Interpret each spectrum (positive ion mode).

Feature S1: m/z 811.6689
strong (>30%): 811.6669 [precursor] 184.0727 [C5H15NO4P+]
weak (<5%): 185.0749
What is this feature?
[M+H]+ of SM 42:3;O2, C47H91N2O6P. Estimated probability 0.98. Retention time: 6.0 min.

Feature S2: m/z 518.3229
strong (>30%): 518.3226 [precursor] 459.2488 [C21H41NaO7P+ (loss of C3H9N)] 184.0726 104.1069 [C5H14NO+]
medium (5-30%): 460.2512 146.9819 [C2H5NaO4P+] 86.0956 [C5H12N+]
weak (<5%): 500.3055 313.2730 [C19H37O3+] 185.0787 163.0159 147.0634 87.0985 86.0594 45.0449 45.0349
Annotation?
Level 3: C24H50NO7P | [M+Na]+ | LPC 16:0 or isomer. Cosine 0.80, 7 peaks. Retention time: 6.1 min.

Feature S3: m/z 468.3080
strong (>30%): 468.3074 [precursor] 184.0726 [C5H15NO4P+] 104.1070 [C5H14NO+]
medium (5-30%): 450.3008 [C22H45NO6P+ (loss of H2O)] 86.0965 [C5H12N+] 60.0817 [C3H10N+]
weak (<5%): 283.1721 258.1127 181.0222 177.1133 124.9991 89.0595
Identity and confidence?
LPC 14:0, C22H46NO7P, [M+H]+; lysophosphatidylcholine by its class-specific fragments. The spectrum gives chain length, not branching or attachment site. Retention time: 6.2 min.

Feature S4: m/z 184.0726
strong (>30%): 184.0716 [precursor] 124.9998 [C2H6O4P+ (loss of C3H9N)] 86.0965 [C5H12N+ (loss of H3PO4)]
medium (5-30%): 166.0602 104.1071 [C5H14NO+ (loss of HPO3)] 98.9840 [H4O4P+ (loss of C5H11N)] 71.0733 60.0816 [C3H10N+] 45.0339 [C2H5O+]
weak (<5%): 56.0502
What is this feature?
Composition C5H15NO4P+; not identified further. Possibly formed in the source. Estimated probability 1.00. Retention time: 6.3 min.

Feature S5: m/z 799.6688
strong (>30%): 799.6664 [precursor] 184.0728 [C5H15NO4P+]
weak (<5%): 782.5615
What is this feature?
Fragments are those of a sphingomyelin. Mass fits SM 41:2;O2, C46H91N2O6P, as [M+H]+. Retention time: 6.4 min.

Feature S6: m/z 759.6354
strong (>30%): 184.0727 [C5H15NO4P+]
medium (5-30%): 759.6338 [precursor] 185.0753
Best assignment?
[M+H]+ of SM 38:1;O2, C43H87N2O6P. Estimated probability 1.00. Retention time: 6.5 min.

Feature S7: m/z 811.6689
strong (>30%): 811.6676 [precursor] 184.0729 [C5H15NO4P+]
weak (<5%): 185.0752
What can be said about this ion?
[M+H]+ of SM 42:3;O2, C47H91N2O6P. Estimated probability 1.00. Retention time: 6.6 min.

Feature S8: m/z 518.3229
strong (>30%): 518.3226 [precursor] 459.2468 [C21H41NaO7P+ (loss of C3H9N)] 184.0721 104.1068 [C5H14NO+]
medium (5-30%): 146.9813 [C2H5NaO4P+] 86.0964 [C5H12N+]
weak (<5%): 501.3039 500.3137 313.2758 175.1486 89.0601 57.0694 [C4H9+]
Annotation?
[M+Na]+ of C24H50NO7P. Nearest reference: LPC 16:0; the fit is partial. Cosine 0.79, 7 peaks. Retention time: 6.7 min.

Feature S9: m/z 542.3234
strong (>30%): 542.3231 [precursor] 184.0723 [C5H15NO4P+] 104.1071 [C5H14NO+]
medium (5-30%): 524.3105 [C28H47NO6P+ (loss of H2O)] 483.2470 86.0964 [C5H12N+]
weak (<5%): 283.1057 131.0861 124.9996 [C2H6O4P+] 124.9877 119.0837 105.1099 43.0181
Best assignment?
LPC 20:5, C28H48NO7P, [M+H]+ (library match). The chain is known only by its carbons and double bonds. (lysophosphatidylcholine). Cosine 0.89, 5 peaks. Retention time: 6.7 min.

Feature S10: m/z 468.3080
strong (>30%): 468.3069 [precursor] 184.0726 [C5H15NO4P+] 104.1068 [C5H14NO+]
medium (5-30%): 450.2953 [C22H45NO6P+ (loss of H2O)]
weak (<5%): 283.1715 258.1099 [C8H21NO6P+] 89.0590 [C4H9O2+] 86.0966 45.0346
Annotation?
LPC 14:0, C22H46NO7P, [M+H]+; lysophosphatidylcholine by its class-specific fragments. Retention time: 6.8 min.

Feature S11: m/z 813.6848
strong (>30%): 813.6826 [precursor] 184.0728 [C5H15NO4P+]
weak (<5%): 185.0755
Which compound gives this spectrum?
Likely formula C47H93N2O6P ([M+H]+, ion C47H94N2O6P+). Class: Sphingolipids. Estimated probability 0.97. Retention time: 7.3 min.

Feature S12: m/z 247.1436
strong (>30%): 188.0701 [C11H10NO2+ (loss of C3H9N)] 146.0595 [C9H8NO+] 85.0284 60.0812 [C3H10N+ protonated trimethylamine]
medium (5-30%): 144.0802 [C10H10N+] 118.0643 [C8H8N+ (*c1c[nH]c2ccccc12)] 86.0319
weak (<5%): 189.0732 170.0597 [C11H8NO+ (loss of C3H11NO)] 124.0874 117.0706 115.0560 65.0393
Identity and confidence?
[M+H]+, C14H18N2O2, C[N+](C)(C)C(Cc1c[nH]c2ccccc12)C(=O)[O-], Hypaphorine [level 2]. Belongs to Carboxylic acids and derivatives. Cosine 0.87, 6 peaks. Retention time: 7.6 min.

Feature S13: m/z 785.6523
strong (>30%): 785.6509 [precursor] 184.0726 [C5H15NO4P+]
What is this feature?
[M+H]+ of SM 40:2;O2, C45H89N2O6P. Estimated probability 0.92. Retention time: 8.0 min.

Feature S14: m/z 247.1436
strong (>30%): 188.0696 [C11H10NO2+ (loss of C3H9N)] 146.0598 [C9H8NO+] 60.0815 [C3H10N+ protonated trimethylamine]
medium (5-30%): 170.0598 [C11H8NO+ (loss of C3H11NO)] 144.0807 [C10H10N+] 143.0709 118.0650 [C8H8N+ (*c1c[nH]c2ccccc12)]
weak (<5%): 160.0754 124.0864 117.0699 91.0550
What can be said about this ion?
Putatively Hypaphorine (C14H18N2O2, [M+H]+): C[N+](C)(C)C(Cc1c[nH]c2ccccc12)C(=O)[O-]. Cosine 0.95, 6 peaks. Retention time: 8.1 min.

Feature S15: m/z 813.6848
strong (>30%): 813.6818 [precursor] 184.0726 [C5H15NO4P+]
weak (<5%): 185.0756
What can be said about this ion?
Likely formula C47H93N2O6P ([M+H]+, ion C47H94N2O6P+). Class: Sphingolipids. Estimated probability 0.97. Retention time: 9.0 min.

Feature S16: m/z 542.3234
strong (>30%): 542.3214 [precursor] 184.0726 [C5H15NO4P+] 104.1068 [C5H14NO+]
medium (5-30%): 524.3160 [C28H47NO6P+ (loss of H2O)] 86.0958 [C5H12N+] 71.0724
weak (<5%): 525.3204 524.3535 274.0952 185.0716 133.0864 117.0687 105.0722 90.0922 60.0807 [C3H10N+] 45.0325 43.0177 [C2H3O+]
What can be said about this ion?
[M+H]+ of LPC 20:5, C28H48NO7P (rule-based lipid annotation). Retention time: 9.3 min.

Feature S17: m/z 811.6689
strong (>30%): 811.6676 [precursor] 184.0724 [C5H15NO4P+]
Best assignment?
[M+H]+ of SM 42:3;O2, C47H91N2O6P. Estimated probability 1.00. Retention time: 9.6 min.

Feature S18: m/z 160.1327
strong (>30%): 101.0595 [C5H9O2+ (loss of C3H9N)] 83.0495 [C5H7O+ (loss of C3H11NO)] 60.0813 [C3H10N+] 55.0549 [C4H7+]
medium (5-30%): 160.1334 [precursor] 59.0495 [C3H7O+] 43.0186 [C2H3O+]
weak (<5%): 57.0331
Identity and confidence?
Composition C8H18NO2+; not identified further. Estimated probability 1.00. Retention time: 9.7 min.

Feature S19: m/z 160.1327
strong (>30%): 101.0598 [C5H9O2+ (loss of C3H9N)] 60.0812 [C3H10N+] 55.0546 [C4H7+]
medium (5-30%): 160.1327 [precursor] 83.0492 [C5H7O+ (loss of C3H11NO)] 59.0497 [C3H7O+] 43.0181 [C2H3O+]
weak (<5%): 133.0639 58.0656 [C3H8N+] 44.0509 41.0390
Identity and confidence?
Composition C8H18NO2+; not identified further. Estimated probability 1.00. Retention time: 10.3 min.

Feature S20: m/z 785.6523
strong (>30%): 785.6519 [precursor] 184.0726 [C5H15NO4P+]
medium (5-30%): 534.7025 450.7381 448.7377
weak (<5%): 534.2924 532.7064 292.8436 290.8465 282.8136 280.8164 206.8853 86.0969
Best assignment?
Fragments are those of a sphingomyelin. Mass fits SM 40:2;O2, C45H89N2O6P, as [M+H]+. Retention time: 10.8 min.

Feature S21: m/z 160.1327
strong (>30%): 101.0599 [C5H9O2+ (*CCCCC(=O)O)] 83.0492 [C5H7O+ (loss of C3H11NO)] 60.0816 [C3H10N+ protonated trimethylamine] 55.0549 [C4H7+]
medium (5-30%): 160.1324 [precursor] 59.0493 [C3H7O+] 43.0181 [C2H3O+]
weak (<5%): 101.0385 59.0719 45.0577
Best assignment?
[M]+ of 5-Aminovaleric acid betaine (C8H18NO2); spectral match. C[N+](C)(C)CCCCC(=O)O Isomers are not excluded. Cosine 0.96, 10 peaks. Retention time: 10.9 min.

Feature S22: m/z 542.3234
strong (>30%): 184.0725 [C5H15NO4P+]
medium (5-30%): 542.3237 [precursor] 104.1068 [C5H14NO+] 86.0967 [C5H12N+]
weak (<5%): 524.3136 [C28H47NO6P+ (loss of H2O)] 185.0768
What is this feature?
Level 3: LPC 20:5 | C28H48NO7P | [M+H]+. Retention time: 12.0 min.

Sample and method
Sample origin: Homo sapiens
Instrument: 6545 Q-TOF LC/MS
Data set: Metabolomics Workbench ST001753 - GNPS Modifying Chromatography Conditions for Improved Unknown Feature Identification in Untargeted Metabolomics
